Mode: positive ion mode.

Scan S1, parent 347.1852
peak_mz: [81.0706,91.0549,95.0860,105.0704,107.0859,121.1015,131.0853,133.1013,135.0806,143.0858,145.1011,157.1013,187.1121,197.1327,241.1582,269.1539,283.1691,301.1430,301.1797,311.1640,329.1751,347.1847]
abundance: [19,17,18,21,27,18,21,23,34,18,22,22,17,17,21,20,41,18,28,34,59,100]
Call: Composition C20H27O5+; not identified further. It comes off at 7.6 min.
Fragment ions: 347.1847: C20H27O5+ (precursor); 329.1751: C20H25O4+ loss of H2O; 311.1640: C20H23O3+ loss of 2 H2O; 301.1797: C19H25O3+ loss of CH2O2; 283.1691: C19H23O2+ loss of CH2O2 + H2O; 269.1539: C18H21O2+ loss of C2H6O3; 197.1327: C15H17+ loss of C5H10O5; 187.1121: C13H15O+ loss of C7H12O4; 157.1013: C12H13+ loss of C8H14O5; 145.1011: C11H13+; 143.0858: C11H11+; 135.0806: C9H11O+; 133.1013: C10H13+; 131.0853: C10H11+; 121.1015: C9H13+; 107.0859: C8H11+; 105.0704: C8H9+; 95.0860: C7H11+; 91.0549: C7H7+; 81.0706: C6H9+

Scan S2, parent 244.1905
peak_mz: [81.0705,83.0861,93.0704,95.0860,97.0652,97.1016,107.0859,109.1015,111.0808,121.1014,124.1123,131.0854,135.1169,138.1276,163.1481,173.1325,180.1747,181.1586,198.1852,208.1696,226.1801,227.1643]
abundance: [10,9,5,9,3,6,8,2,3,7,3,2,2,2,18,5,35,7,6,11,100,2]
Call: C13H26NO3+; most likely C13H25NO3 as [M+H]+. No structure assigned. It comes off at 7.6 min.
Fragment ions: 226.1801: C13H24NO2+ loss of H2O; 208.1696: C13H22NO+ loss of 2 H2O; 198.1852: C12H24NO+ loss of CH2O2; 181.1586: C12H21O+ loss of CH5NO2; 180.1747: C12H22N+ loss of CH2O2 + H2O; 173.1325: C13H17+ loss of H9NO3; 163.1481: C12H19+ loss of CH7NO3; 121.1014: C9H13+ loss of C4H13NO3; 107.0859: C8H11+ loss of C5H15NO3; 97.1016: C7H13+ loss of C6H13NO3; 95.0860: C7H11+ loss of C6H15NO3; 93.0704: C7H9+ loss of C6H17NO3; 83.0861: C6H11+ loss of C7H15NO3; 81.0705: C6H9+ loss of C7H17NO3
Candidates for C13H25NO3 [M+H]+, with the chance of each: 13-amino-13-oxotridecanoic acid, NC(=O)CCCCCCCCCCCC(=O)O (in silico) 0.21; not listed 0.79

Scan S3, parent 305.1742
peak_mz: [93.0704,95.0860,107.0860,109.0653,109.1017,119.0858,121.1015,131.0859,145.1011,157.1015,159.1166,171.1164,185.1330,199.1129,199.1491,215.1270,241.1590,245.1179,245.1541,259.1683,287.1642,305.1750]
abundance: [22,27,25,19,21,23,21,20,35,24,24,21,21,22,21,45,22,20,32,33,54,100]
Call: Composition C18H25O4+; not identified further. It comes off at 7.6 min.
Fragment ions: 305.1750: C18H25O4+ (precursor); 287.1642: C18H23O3+ loss of H2O; 245.1541: C16H21O2+ loss of C2H4O2; 245.1179: C15H17O3+ loss of C3H8O; 241.1590: C17H21O+ loss of CH2O2 + H2O; 199.1491: C15H19+ loss of C3H6O4; 199.1129: C14H15O+ loss of C4H10O3; 185.1330: C14H17+ loss of C4H8O4; 171.1164: C13H15+ loss of C5H10O4; 159.1166: C12H15+ loss of C6H10O4; 157.1015: C12H13+ loss of C6H12O4; 145.1011: C11H13+ loss of C7H12O4; 131.0859: C10H11+ loss of C8H14O4; 121.1015: C9H13+ loss of C9H12O4; 119.0858: C9H11+ loss of C9H14O4; 109.1017: C8H13+ loss of C10H12O4; 109.0653: C7H9O+ loss of C11H16O3; 107.0860: C8H11+ loss of C10H14O4; 95.0860: C7H11+; 93.0704: C7H9+

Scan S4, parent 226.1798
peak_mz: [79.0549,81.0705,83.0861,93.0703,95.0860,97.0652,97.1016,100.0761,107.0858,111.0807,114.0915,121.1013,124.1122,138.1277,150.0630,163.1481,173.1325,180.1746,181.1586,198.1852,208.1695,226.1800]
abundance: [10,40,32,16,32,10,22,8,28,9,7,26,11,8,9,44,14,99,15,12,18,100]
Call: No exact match. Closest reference: Brassylic acid, O=C(O)CCCCCCCCCCCC(=O)O ([M+H-H2O]+ 227.1642), shifted by -0.9840 (+HN -O). (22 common, 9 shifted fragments) That gives C13H24NO2+. Most simply O replaced by NH (such as acid to amide), position undetermined. The scaffold is a hypothesis. May be an in-source fragment of S2. It comes off at 7.6 min.
Fragment ions: 226.1800: C13H24NO2+ (precursor); 208.1695: C13H22NO+ loss of H2O; 181.1586: C12H21O+ loss of CH3NO; 180.1746: C12H22N+ loss of CH2O2; 173.1325: C13H17+ loss of 2 H2O + NH3; 163.1481: C12H19+ loss of CH5NO2; 138.1277: C9H16N+ loss of C4H8O2; 124.1122: C8H14N+ loss of C5H10O2; 121.1013: C9H13+ loss of C4H11NO2; 114.0915: C6H12NO+ loss of C7H12O; 111.0807: C7H11O+ loss of C6H13NO; 107.0858: C8H11+ loss of C5H13NO2; 100.0761: C5H10NO+ loss of C8H14O; 97.1016: C7H13+ loss of C6H11NO2; 97.0652: C6H9O+ loss of C7H15NO; 95.0860: C7H11+ loss of C6H13NO2; 93.0703: C7H9+ loss of C6H15NO2; 83.0861: C6H11+ loss of C7H13NO2; 81.0705: C6H9+ loss of C7H15NO2; 79.0549: C6H7+ loss of C7H17NO2

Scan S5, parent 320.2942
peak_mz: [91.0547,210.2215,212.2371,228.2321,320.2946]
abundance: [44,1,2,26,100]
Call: C21H38NO+; most likely C21H38NO as [M]+. No structure assigned. Class: Benzene and substituted derivatives. It comes off at 7.7 min.
Fragment ions: 320.2946: C21H38NO+ (precursor); 228.2321: C14H30NO+ loss of C7H8; 212.2371: C14H30N+ loss of C7H8O; 91.0547: C7H7+
Candidates for C21H38NO [M]+, with the chance of each: benzyl-(12-hydroxydodecyl)-dimethylazanium, C[N+](C)(CCCCCCCCCCCCO)Cc1ccccc1 0.48; benzyl-(2-hydroxydodecyl)-dimethylazanium, CCCCCCCCCCC(O)C[N+](C)(C)Cc1ccccc1 0.12; benzyl-(11-hydroxydodecyl)-dimethylazanium, CC(O)CCCCCCCCCC[N+](C)(C)Cc1ccccc1 0.10; not listed 0.30

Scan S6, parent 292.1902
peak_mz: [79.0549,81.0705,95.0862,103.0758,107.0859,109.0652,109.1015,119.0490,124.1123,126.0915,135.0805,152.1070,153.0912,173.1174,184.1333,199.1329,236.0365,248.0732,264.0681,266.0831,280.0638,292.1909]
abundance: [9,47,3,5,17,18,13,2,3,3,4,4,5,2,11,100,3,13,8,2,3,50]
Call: Composition C17H26NO3+; not identified further. It comes off at 7.7 min.
Fragment ions: 292.1909: C17H26NO3+ (precursor); 199.1329: C11H19O3+ loss of C6H7N; 184.1333: C10H18NO2+ loss of C7H8O; 153.0912: C9H13O2+ loss of C8H13NO; 109.1015: C8H13+ loss of C9H13NO3; 109.0652: C7H9O+ loss of C10H17NO2; 107.0859: C8H11+ loss of C9H15NO3; 103.0758: C5H11O2+ loss of C12H15NO; 81.0705: C6H9+; 79.0549: C6H7+

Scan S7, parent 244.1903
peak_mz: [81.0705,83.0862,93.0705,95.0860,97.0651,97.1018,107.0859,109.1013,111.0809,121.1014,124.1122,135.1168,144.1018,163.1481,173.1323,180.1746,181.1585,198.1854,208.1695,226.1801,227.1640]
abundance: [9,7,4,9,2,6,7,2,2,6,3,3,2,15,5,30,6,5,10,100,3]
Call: C13H26NO3+; most likely C13H25NO3 as [M+H]+. No structure assigned. Class: Fatty Acyls. It comes off at 7.7 min.
Fragment ions: 226.1801: C13H24NO2+ loss of H2O; 208.1695: C13H22NO+ loss of 2 H2O; 198.1854: C12H24NO+ loss of CH2O2; 181.1585: C12H21O+ loss of CH5NO2; 180.1746: C12H22N+ loss of CH2O2 + H2O; 173.1323: C13H17+ loss of H9NO3; 163.1481: C12H19+ loss of CH7NO3; 121.1014: C9H13+ loss of C4H13NO3; 107.0859: C8H11+ loss of C5H15NO3; 97.1018: C7H13+ loss of C6H13NO3; 95.0860: C7H11+ loss of C6H15NO3; 83.0862: C6H11+ loss of C7H15NO3; 81.0705: C6H9+ loss of C7H17NO3
Candidates for C13H25NO3 [M+H]+, with the chance of each: 13-amino-13-oxotridecanoic acid, NC(=O)CCCCCCCCCCCC(=O)O (in silico) 0.21; not listed 0.79

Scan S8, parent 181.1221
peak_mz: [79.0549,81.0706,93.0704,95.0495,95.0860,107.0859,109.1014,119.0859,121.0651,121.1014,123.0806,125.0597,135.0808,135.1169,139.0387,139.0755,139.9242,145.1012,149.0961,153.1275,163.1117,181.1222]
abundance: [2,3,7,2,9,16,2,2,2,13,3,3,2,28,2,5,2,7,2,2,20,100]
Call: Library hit: Dihydroactinidiolide; C11H16O2; [M+H]+; CC1(C)CCCC2(C)OC(=O)C=C12. It comes off at 7.7 min.
Fragment ions: 181.1222: C11H17O2+ (precursor); 163.1117: C11H15O+ loss of H2O; 153.1275: C10H17O+ loss of CO; 145.1012: C11H13+ loss of 2 H2O; 139.0755: C8H11O2+ loss of C3H6; 135.1169: C10H15+ loss of CH2O2; 125.0597: C7H9O2+ loss of C4H8; 123.0806: C8H11O+ loss of C3H6O; 121.1014: C9H13+ loss of C2H4O2; 121.0651: C8H9O+ loss of C3H8O; 119.0859: C9H11+ loss of C2H6O2; 109.1014: C8H13+ loss of C3H4O2; 107.0859: C8H11+ loss of C3H6O2; 95.0860: C7H11+ loss of C4H6O2; 93.0704: C7H9+ loss of C4H8O2; 81.0706: C6H9+ loss of C5H8O2; 79.0549: C6H7+ loss of C5H10O2

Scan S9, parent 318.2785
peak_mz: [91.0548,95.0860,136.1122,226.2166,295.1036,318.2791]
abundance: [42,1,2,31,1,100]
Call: Composition C21H36NO+; not identified further. It comes off at 7.7 min.
Fragment ions: 318.2791: C21H36NO+ (precursor); 226.2166: C14H28NO+ loss of C7H8; 136.1122: C9H14N+ loss of C12H22O; 91.0548: C7H7+

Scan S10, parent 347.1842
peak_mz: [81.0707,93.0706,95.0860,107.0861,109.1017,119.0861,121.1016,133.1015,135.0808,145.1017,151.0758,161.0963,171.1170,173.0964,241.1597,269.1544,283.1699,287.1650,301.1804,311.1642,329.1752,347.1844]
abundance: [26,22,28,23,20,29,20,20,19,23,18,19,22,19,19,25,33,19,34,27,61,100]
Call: Ion formula probably C20H27O5+. It comes off at 7.7 min.
Fragment ions: 347.1844: C20H27O5+ (precursor); 329.1752: C20H25O4+ loss of H2O; 311.1642: C20H23O3+ loss of 2 H2O; 301.1804: C19H25O3+ loss of CH2O2; 287.1650: C18H23O3+ loss of C2H4O2; 283.1699: C19H23O2+ loss of CH2O2 + H2O; 269.1544: C18H21O2+ loss of C2H6O3; 241.1597: C17H21O+ loss of C3H6O4; 173.0964: C12H13O+ loss of C8H14O4; 171.1170: C13H15+ loss of C7H12O5; 161.0963: C11H13O+ loss of C9H14O4; 151.0758: C9H11O2+ loss of C11H16O3; 145.1017: C11H13+; 135.0808: C9H11O+; 133.1015: C10H13+; 121.1016: C9H13+; 119.0861: C9H11+; 109.1017: C8H13+; 107.0861: C8H11+; 95.0860: C7H11+; 93.0706: C7H9+; 81.0707: C6H9+

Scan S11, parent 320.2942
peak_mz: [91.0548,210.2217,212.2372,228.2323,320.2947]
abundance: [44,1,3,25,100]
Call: Composition C21H38NO+; not identified further. Class: Benzene and substituted derivatives. It comes off at 7.8 min.
Fragment ions: 320.2947: C21H38NO+ (precursor); 228.2323: C14H30NO+ loss of C7H8; 212.2372: C14H30N+ loss of C7H8O; 91.0548: C7H7+
Candidates for C21H38NO [M]+, with the chance of each: benzyl-(2-hydroxydodecyl)-dimethylazanium, CCCCCCCCCCC(O)C[N+](C)(C)Cc1ccccc1 0.18; benzyl-(12-hydroxydodecyl)-dimethylazanium, C[N+](C)(CCCCCCCCCCCCO)Cc1ccccc1 0.12; benzyl-(11-hydroxydodecyl)-dimethylazanium, CC(O)CCCCCCCCCC[N+](C)(C)Cc1ccccc1 0.05; not listed 0.65

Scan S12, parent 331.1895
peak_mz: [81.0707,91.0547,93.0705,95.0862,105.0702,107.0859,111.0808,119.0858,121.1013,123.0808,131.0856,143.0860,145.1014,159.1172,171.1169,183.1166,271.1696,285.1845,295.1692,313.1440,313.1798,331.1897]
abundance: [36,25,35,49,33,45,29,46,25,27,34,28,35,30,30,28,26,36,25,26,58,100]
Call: Composition C20H27O4+; not identified further. It comes off at 7.8 min.
Fragment ions: 331.1897: C20H27O4+ (precursor); 313.1798: C20H25O3+ loss of H2O; 295.1692: C20H23O2+ loss of 2 H2O; 271.1696: C18H23O2+ loss of C2H4O2; 183.1166: C14H15+ loss of C6H12O4; 171.1169: C13H15+ loss of C7H12O4; 159.1172: C12H15+ loss of C8H12O4; 145.1014: C11H13+ loss of C9H14O4; 143.0860: C11H11+ loss of C9H16O4; 131.0856: C10H11+; 123.0808: C8H11O+; 121.1013: C9H13+; 119.0858: C9H11+; 111.0808: C7H11O+; 107.0859: C8H11+; 105.0702: C8H9+; 95.0862: C7H11+; 93.0705: C7H9+; 91.0547: C7H7+; 81.0707: C6H9+

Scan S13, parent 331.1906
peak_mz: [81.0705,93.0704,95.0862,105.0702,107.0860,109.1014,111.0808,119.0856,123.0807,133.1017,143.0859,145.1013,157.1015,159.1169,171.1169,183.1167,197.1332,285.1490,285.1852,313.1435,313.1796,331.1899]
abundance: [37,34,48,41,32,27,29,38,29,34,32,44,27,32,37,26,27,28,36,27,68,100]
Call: Composition C20H27O4+; not identified further. It comes off at 7.8 min.
Fragment ions: 331.1899: C20H27O4+ (precursor); 313.1796: C20H25O3+ loss of H2O; 285.1852: C19H25O2+ loss of CH2O2; 285.1490: C18H21O3+ loss of C2H6O; 197.1332: C15H17+ loss of C5H10O4; 183.1167: C14H15+ loss of C6H12O4; 171.1169: C13H15+ loss of C7H12O4; 159.1169: C12H15+ loss of C8H12O4; 157.1015: C12H13+ loss of C8H14O4; 145.1013: C11H13+ loss of C9H14O4; 143.0859: C11H11+ loss of C9H16O4; 133.1017: C10H13+ loss of C10H14O4; 123.0807: C8H11O+; 119.0856: C9H11+; 111.0808: C7H11O+; 109.1014: C8H13+; 107.0860: C8H11+; 105.0702: C8H9+; 95.0862: C7H11+; 93.0704: C7H9+; 81.0705: C6H9+

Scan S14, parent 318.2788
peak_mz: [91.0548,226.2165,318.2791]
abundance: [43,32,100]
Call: Composition C21H36NO+; not identified further. Class: Benzene and substituted derivatives. It comes off at 7.8 min.
Fragment ions: 318.2791: C21H36NO+ (precursor); 226.2165: C14H28NO+ loss of C7H8; 91.0548: C7H7+

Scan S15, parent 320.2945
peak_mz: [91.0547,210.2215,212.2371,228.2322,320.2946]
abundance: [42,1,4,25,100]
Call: C21H38NO+; most likely C21H38NO as [M]+. No structure assigned. It comes off at 7.9 min.
Fragment ions: 320.2946: C21H38NO+ (precursor); 228.2322: C14H30NO+ loss of C7H8; 212.2371: C14H30N+ loss of C7H8O; 91.0547: C7H7+
Candidates for C21H38NO [M]+, with the chance of each: benzyl-(12-hydroxydodecyl)-dimethylazanium, C[N+](C)(CCCCCCCCCCCCO)Cc1ccccc1 0.48; benzyl-(2-hydroxydodecyl)-dimethylazanium, CCCCCCCCCCC(O)C[N+](C)(C)Cc1ccccc1 0.12; benzyl-(11-hydroxydodecyl)-dimethylazanium, CC(O)CCCCCCCCCC[N+](C)(C)Cc1ccccc1 0.10; not listed 0.30

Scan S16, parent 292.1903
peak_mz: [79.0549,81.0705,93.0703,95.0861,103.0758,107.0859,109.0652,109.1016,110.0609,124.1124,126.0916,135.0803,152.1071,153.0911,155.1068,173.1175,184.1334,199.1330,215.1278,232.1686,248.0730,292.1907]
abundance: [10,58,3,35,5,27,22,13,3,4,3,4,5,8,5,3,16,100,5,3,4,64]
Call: Composition C17H26NO3+; not identified further. It comes off at 7.9 min.
Fragment ions: 292.1907: C17H26NO3+ (precursor); 199.1330: C11H19O3+ loss of C6H7N; 184.1334: C10H18NO2+ loss of C7H8O; 155.1068: C9H15O2+ loss of C8H11NO; 153.0911: C9H13O2+ loss of C8H13NO; 152.1071: C9H14NO+ loss of C8H12O2; 135.0803: C9H11O+ loss of C8H15NO2; 109.1016: C8H13+ loss of C9H13NO3; 109.0652: C7H9O+ loss of C10H17NO2; 107.0859: C8H11+ loss of C9H15NO3; 103.0758: C5H11O2+ loss of C12H15NO; 95.0861: C7H11+ loss of C10H15NO3; 81.0705: C6H9+; 79.0549: C6H7+

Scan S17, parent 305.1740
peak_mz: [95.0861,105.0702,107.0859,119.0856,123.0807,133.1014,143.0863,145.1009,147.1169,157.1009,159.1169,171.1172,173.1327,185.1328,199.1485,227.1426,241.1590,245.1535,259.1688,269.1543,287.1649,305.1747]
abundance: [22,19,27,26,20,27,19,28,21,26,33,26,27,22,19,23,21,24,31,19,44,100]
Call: Composition C18H25O4+; not identified further. It comes off at 7.9 min.
Fragment ions: 305.1747: C18H25O4+ (precursor); 287.1649: C18H23O3+ loss of H2O; 269.1543: C18H21O2+ loss of 2 H2O; 245.1535: C16H21O2+ loss of C2H4O2; 241.1590: C17H21O+ loss of CH2O2 + H2O; 199.1485: C15H19+ loss of C3H6O4; 185.1328: C14H17+ loss of C4H8O4; 173.1327: C13H17+ loss of C5H8O4; 171.1172: C13H15+ loss of C5H10O4; 159.1169: C12H15+ loss of C6H10O4; 157.1009: C12H13+ loss of C6H12O4; 147.1169: C11H15+ loss of C7H10O4; 145.1009: C11H13+ loss of C7H12O4; 143.0863: C11H11+ loss of C7H14O4; 133.1014: C10H13+ loss of C8H12O4; 123.0807: C8H11O+ loss of C10H14O3; 119.0856: C9H11+ loss of C9H14O4; 107.0859: C8H11+ loss of C10H14O4; 105.0702: C8H9+; 95.0861: C7H11+

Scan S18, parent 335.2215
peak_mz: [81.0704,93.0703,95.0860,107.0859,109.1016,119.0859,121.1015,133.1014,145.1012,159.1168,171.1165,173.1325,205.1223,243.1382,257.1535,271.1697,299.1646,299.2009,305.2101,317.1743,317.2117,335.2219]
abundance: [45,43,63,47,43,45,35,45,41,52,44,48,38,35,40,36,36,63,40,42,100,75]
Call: Composition C20H31O4+; not identified further. It comes off at 7.9 min.
Fragment ions: 335.2219: C20H31O4+ (precursor); 317.2117: C20H29O3+ loss of H2O; 299.2009: C20H27O2+ loss of 2 H2O; 271.1697: C18H23O2+ loss of C2H8O2; 257.1535: C17H21O2+ loss of C3H10O2; 205.1223: C13H17O2+ loss of C7H14O2; 173.1325: C13H17+ loss of C7H14O4; 171.1165: C13H15+ loss of C7H16O4; 159.1168: C12H15+ loss of C8H16O4; 145.1012: C11H13+ loss of C9H18O4; 133.1014: C10H13+; 121.1015: C9H13+; 119.0859: C9H11+; 109.1016: C8H13+; 107.0859: C8H11+; 95.0860: C7H11+; 93.0703: C7H9+; 81.0704: C6H9+

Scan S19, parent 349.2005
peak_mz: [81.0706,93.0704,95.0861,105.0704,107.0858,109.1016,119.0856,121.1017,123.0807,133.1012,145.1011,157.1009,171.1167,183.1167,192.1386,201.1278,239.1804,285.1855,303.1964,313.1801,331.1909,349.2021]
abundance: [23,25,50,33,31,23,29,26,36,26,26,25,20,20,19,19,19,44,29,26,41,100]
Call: C20H29O5+; most likely C20H28O5 as [M+H]+. No structure assigned. It comes off at 7.9 min.
Fragment ions: 349.2021: C20H29O5+ (precursor); 331.1909: C20H27O4+ loss of H2O; 313.1801: C20H25O3+ loss of 2 H2O; 303.1964: C19H27O3+ loss of CH2O2; 285.1855: C19H25O2+ loss of CH2O2 + H2O; 239.1804: C18H23+ loss of C2H6O5; 201.1278: C14H17O+ loss of C6H12O4; 183.1167: C14H15+ loss of C6H14O5; 171.1167: C13H15+ loss of C7H14O5; 157.1009: C12H13+ loss of C8H16O5; 145.1011: C11H13+; 133.1012: C10H13+; 123.0807: C8H11O+; 121.1017: C9H13+; 119.0856: C9H11+; 109.1016: C8H13+; 107.0858: C8H11+; 105.0704: C8H9+; 95.0861: C7H11+; 93.0704: C7H9+; 81.0706: C6H9+

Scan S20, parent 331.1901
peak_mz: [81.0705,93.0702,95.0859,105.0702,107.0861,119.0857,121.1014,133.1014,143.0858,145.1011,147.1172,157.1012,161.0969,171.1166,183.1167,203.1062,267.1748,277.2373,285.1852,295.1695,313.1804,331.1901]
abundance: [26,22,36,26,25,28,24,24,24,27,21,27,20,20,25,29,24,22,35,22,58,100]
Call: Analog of 3,8,12,16-tetramethyl-7,18-dioxatricyclo[13.3.0.06,8]octadeca-2,11,15-trien-17-one (CC1=CCCC2(C)OC2CCC(C)=CC2OC(=O)C(C)=C2CC1); mass difference +13.9793, +O -H2. (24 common, 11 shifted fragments) So [M+H]+ of C20H26O4. The scaffold is a hypothesis. May be an in-source fragment of S19. It comes off at 7.9 min.
Fragment ions: 331.1901: C20H27O4+ (precursor); 313.1804: C20H25O3+ loss of H2O; 295.1695: C20H23O2+ loss of 2 H2O; 285.1852: C19H25O2+ loss of CH2O2; 267.1748: C19H23O+ loss of CH2O2 + H2O; 183.1167: C14H15+ loss of C6H12O4; 171.1166: C13H15+ loss of C7H12O4; 161.0969: C11H13O+ loss of C9H14O3; 157.1012: C12H13+ loss of C8H14O4; 147.1172: C11H15+ loss of C9H12O4; 145.1011: C11H13+ loss of C9H14O4; 133.1014: C10H13+ loss of C10H14O4; 121.1014: C9H13+; 119.0857: C9H11+; 107.0861: C8H11+; 105.0702: C8H9+; 95.0859: C7H11+; 93.0702: C7H9+; 81.0705: C6H9+

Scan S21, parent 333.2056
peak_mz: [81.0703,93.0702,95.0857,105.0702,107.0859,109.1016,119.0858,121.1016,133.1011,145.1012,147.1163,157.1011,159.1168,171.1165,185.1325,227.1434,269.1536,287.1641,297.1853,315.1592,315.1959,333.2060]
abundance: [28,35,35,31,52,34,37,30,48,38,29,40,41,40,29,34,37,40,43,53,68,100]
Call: Composition C20H29O4+; not identified further. It comes off at 7.9 min.
Fragment ions: 333.2060: C20H29O4+ (precursor); 315.1959: C20H27O3+ loss of H2O; 297.1853: C20H25O2+ loss of 2 H2O; 287.1641: C18H23O3+ loss of C2H6O; 269.1536: C18H21O2+ loss of C2H8O2; 227.1434: C16H19O+ loss of C4H10O3; 185.1325: C14H17+ loss of C6H12O4; 171.1165: C13H15+ loss of C7H14O4; 159.1168: C12H15+ loss of C8H14O4; 157.1011: C12H13+ loss of C8H16O4; 147.1163: C11H15+ loss of C9H14O4; 145.1012: C11H13+ loss of C9H16O4; 133.1011: C10H13+; 121.1016: C9H13+; 119.0858: C9H11+; 109.1016: C8H13+; 107.0859: C8H11+; 105.0702: C8H9+; 95.0857: C7H11+; 93.0702: C7H9+; 81.0703: C6H9+

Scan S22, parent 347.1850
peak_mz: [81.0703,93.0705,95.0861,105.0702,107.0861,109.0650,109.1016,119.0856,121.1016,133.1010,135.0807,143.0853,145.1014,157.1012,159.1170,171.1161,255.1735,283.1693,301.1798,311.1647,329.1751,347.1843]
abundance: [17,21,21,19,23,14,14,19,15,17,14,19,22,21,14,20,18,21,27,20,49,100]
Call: Composition C20H27O5+; not identified further. It comes off at 8.0 min.
Fragment ions: 347.1843: C20H27O5+ (precursor); 329.1751: C20H25O4+ loss of H2O; 311.1647: C20H23O3+ loss of 2 H2O; 301.1798: C19H25O3+ loss of CH2O2; 283.1693: C19H23O2+ loss of CH2O2 + H2O; 159.1170: C12H15+ loss of C8H12O5; 157.1012: C12H13+ loss of C8H14O5; 145.1014: C11H13+; 143.0853: C11H11+; 135.0807: C9H11O+; 133.1010: C10H13+; 121.1016: C9H13+; 119.0856: C9H11+; 109.1016: C8H13+; 109.0650: C7H9O+; 107.0861: C8H11+; 105.0702: C8H9+; 95.0861: C7H11+; 93.0705: C7H9+; 81.0703: C6H9+

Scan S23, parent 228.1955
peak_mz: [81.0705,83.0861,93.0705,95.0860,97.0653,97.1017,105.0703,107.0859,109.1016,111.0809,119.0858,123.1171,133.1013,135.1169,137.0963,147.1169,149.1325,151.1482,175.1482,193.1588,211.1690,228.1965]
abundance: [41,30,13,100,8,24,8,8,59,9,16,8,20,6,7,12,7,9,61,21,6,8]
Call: Composition C13H26NO2+; not identified further. Class: Fatty Acyls. It comes off at 8.0 min.
Fragment ions: 228.1965: C13H26NO2+ (precursor); 211.1690: C13H23O2+ loss of NH3; 193.1588: C13H21O+ loss of H2O + NH3; 175.1482: C13H19+ loss of 2 H2O + NH3; 151.1482: C11H19+ loss of C2H7NO2; 149.1325: C11H17+ loss of C2H9NO2; 147.1169: C11H15+ loss of C2H11NO2; 135.1169: C10H15+ loss of C3H11NO2; 133.1013: C10H13+ loss of C3H13NO2; 123.1171: C9H15+ loss of C4H11NO2; 119.0858: C9H11+ loss of C4H15NO2; 111.0809: C7H11O+ loss of C6H15NO; 109.1016: C8H13+ loss of C5H13NO2; 107.0859: C8H11+ loss of C5H15NO2; 105.0703: C8H9+ loss of C5H17NO2; 97.1017: C7H13+ loss of C6H13NO2; 97.0653: C6H9O+ loss of C7H17NO; 95.0860: C7H11+ loss of C6H15NO2; 93.0705: C7H9+ loss of C6H17NO2; 83.0861: C6H11+ loss of C7H15NO2; 81.0705: C6H9+ loss of C7H17NO2

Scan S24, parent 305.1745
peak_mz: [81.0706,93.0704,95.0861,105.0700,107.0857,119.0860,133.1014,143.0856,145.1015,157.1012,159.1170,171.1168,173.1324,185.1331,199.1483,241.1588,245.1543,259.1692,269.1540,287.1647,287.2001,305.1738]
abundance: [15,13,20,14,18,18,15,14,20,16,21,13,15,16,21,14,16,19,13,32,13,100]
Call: Composition C18H25O4+; not identified further. It comes off at 8.0 min.
Fragment ions: 305.1738: C18H25O4+ (precursor); 287.1647: C18H23O3+ loss of H2O; 269.1540: C18H21O2+ loss of 2 H2O; 259.1692: C17H23O2+ loss of CH2O2; 245.1543: C16H21O2+ loss of C2H4O2; 241.1588: C17H21O+ loss of CH2O2 + H2O; 199.1483: C15H19+ loss of C3H6O4; 185.1331: C14H17+ loss of C4H8O4; 173.1324: C13H17+ loss of C5H8O4; 171.1168: C13H15+ loss of C5H10O4; 159.1170: C12H15+ loss of C6H10O4; 157.1012: C12H13+ loss of C6H12O4; 145.1015: C11H13+ loss of C7H12O4; 143.0856: C11H11+ loss of C7H14O4; 133.1014: C10H13+ loss of C8H12O4; 119.0860: C9H11+ loss of C9H14O4; 107.0857: C8H11+ loss of C10H14O4; 105.0700: C8H9+; 95.0861: C7H11+; 93.0704: C7H9+; 81.0706: C6H9+

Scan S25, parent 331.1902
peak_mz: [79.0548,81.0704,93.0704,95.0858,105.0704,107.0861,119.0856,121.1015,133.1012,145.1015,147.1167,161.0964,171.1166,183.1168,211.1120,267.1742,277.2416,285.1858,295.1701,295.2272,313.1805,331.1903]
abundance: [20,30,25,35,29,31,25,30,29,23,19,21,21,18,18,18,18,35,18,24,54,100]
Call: Composition C20H27O4+; not identified further. It comes off at 8.0 min.
Fragment ions: 331.1903: C20H27O4+ (precursor); 313.1805: C20H25O3+ loss of H2O; 295.1701: C20H23O2+ loss of 2 H2O; 285.1858: C19H25O2+ loss of CH2O2; 267.1742: C19H23O+ loss of CH2O2 + H2O; 211.1120: C15H15O+ loss of C5H12O3; 183.1168: C14H15+ loss of C6H12O4; 171.1166: C13H15+ loss of C7H12O4; 161.0964: C11H13O+ loss of C9H14O3; 147.1167: C11H15+ loss of C9H12O4; 145.1015: C11H13+ loss of C9H14O4; 133.1012: C10H13+ loss of C10H14O4; 121.1015: C9H13+; 119.0856: C9H11+; 107.0861: C8H11+; 105.0704: C8H9+; 95.0858: C7H11+; 93.0704: C7H9+; 81.0704: C6H9+; 79.0548: C6H7+

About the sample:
Source given for the study: environmental samples
Instrument: Q Exactive
Preparation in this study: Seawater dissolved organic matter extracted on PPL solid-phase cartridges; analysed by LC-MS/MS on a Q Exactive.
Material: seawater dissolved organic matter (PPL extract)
Setting: coastal survey (MBHUI)
Extract: PPL solid phase extraction
Project: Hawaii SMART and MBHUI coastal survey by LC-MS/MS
